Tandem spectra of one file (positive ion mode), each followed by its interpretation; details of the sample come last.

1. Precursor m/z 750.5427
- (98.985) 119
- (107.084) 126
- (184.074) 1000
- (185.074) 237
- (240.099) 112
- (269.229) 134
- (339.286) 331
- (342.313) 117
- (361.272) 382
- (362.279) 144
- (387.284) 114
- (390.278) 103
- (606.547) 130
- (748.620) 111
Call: Tentative composition C43H77NO7P+. Class: Glycerophospholipids. Estimated probability 0.74. Retention time: 6.2 min.
Peak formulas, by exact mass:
98.985 H4O4P+
240.099 C8H19NO5P+
361.272 C23H37O3+
362.279 C23H38O3+•
606.547 C38H72NO4+ (loss of C5H5O3P)

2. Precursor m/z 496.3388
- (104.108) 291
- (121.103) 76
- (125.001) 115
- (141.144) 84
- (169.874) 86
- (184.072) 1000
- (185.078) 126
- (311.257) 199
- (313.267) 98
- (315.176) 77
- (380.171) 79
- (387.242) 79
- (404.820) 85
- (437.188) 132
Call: [M+H]+ of LPC 16:0, C24H50NO7P (rule-based lipid annotation). Retention time: 5.6 min.
Peak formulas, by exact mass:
104.108 C5H14NO+
311.257 C19H35O3+ (loss of C5H16NO4P)

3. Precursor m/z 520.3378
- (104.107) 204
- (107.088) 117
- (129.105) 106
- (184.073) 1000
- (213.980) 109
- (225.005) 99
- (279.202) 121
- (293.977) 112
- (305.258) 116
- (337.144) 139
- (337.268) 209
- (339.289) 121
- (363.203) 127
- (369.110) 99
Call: Level 3: LPC 18:2 | C26H50NO7P | [M+H]+. Retention time: 5.2 min.
Peak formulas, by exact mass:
104.107 C5H14NO+
339.289 C21H39O3+ (loss of C5H12NO4P)

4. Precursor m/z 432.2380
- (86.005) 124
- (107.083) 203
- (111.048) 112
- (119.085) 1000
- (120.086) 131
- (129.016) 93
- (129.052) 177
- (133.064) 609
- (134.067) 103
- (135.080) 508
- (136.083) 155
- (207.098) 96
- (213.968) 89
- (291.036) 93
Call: Composition C24H34NO6+; not identified further. Estimated probability 0.99. Retention time: 5.6 min.
Peak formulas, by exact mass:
119.085 C9H11+
133.064 C9H9O+
135.080 C9H11O+

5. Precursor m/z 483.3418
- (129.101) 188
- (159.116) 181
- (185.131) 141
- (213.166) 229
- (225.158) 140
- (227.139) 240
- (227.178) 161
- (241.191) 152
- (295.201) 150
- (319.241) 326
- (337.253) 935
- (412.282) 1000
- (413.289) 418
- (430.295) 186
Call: glycocholic acid, CC(CCC(=O)NCC(=O)O)C1CCC2C3C(O)CC4CC(O)CCC4(C)C3CC(O)C12C or a close isomer (C26H43NO6, [M+NH4]+). Estimated probability 0.98. Retention time: 4.7 min.
Peak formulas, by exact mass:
129.101 C6H13N2O+
159.116 C12H15+
185.131 C14H17+
225.158 C12H21N2O2+
227.139 C11H19N2O3+
227.178 C17H23+
241.191 C13H25N2O2+
295.201 C16H27N2O3+ (loss of C10H20O3)
319.241 C24H31+ (loss of C2H16N2O6)
337.253 C24H33O+ (loss of C2H14N2O5)
412.282 C26H38NO3+ (loss of H9NO3)
413.289 C23H41O6+ (loss of C3H6N2)
430.295 C26H40NO4+ (loss of 2 H2O + NH3)
Ranked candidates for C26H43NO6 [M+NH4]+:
glycocholic acid, CC(CCC(=O)NCC(=O)O)C1CCC2C3C(O)CC4CC(O)CCC4(C)C3CC(O)C12C, p=0.45
CC(CCC(=O)NCC(=O)O)C1CCC2C3(O)CCC4CC(O)CCC4(C)C3CC(O)C12C, p=0.11
CC(CCC(=O)NCC(=O)O)C1CCC2C3CC(O)C4CC(O)CCC4(C)C3CC(O)C12C, p=0.05
something else, p=0.39

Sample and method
Study organism: Pseudomonas aeruginosa group
MS platform: maXis
Study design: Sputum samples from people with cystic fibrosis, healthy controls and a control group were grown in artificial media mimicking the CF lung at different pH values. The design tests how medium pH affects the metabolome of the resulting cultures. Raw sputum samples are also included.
Health: cystic fibrosis
Material: sputum (uncultured)
Dataset: WinCF pH Experiments
